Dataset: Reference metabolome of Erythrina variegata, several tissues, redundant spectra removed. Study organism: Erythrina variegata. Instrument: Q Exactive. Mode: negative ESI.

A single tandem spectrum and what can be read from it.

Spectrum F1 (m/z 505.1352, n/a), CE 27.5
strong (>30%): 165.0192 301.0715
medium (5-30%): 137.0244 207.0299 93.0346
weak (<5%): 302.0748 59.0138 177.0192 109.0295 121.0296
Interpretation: C24H25O12-; most likely C24H26O12 as [M-H]-. No structure assigned. Confidence 1.00.
Peak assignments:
  301.0715: C16H13O6-
  207.0299: C10H7O5-
  165.0192: C8H5O4-
  137.0244: C7H5O3-
  93.0346: C6H5O-
Chance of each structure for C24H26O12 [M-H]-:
  COc1cc(O)ccc1C1COc2cc(OC3OC(COC(C)=O)C(O)C(O)C3O)cc(O)c2C1=O (in silico): 6%
  viscumneoside VI, COc1cc(C2CC(=O)c3c(O)cc(OC4OC(COC(C)=O)C(O)C(O)C4O)cc3O2)ccc1O: 6%
  none of these: 88%
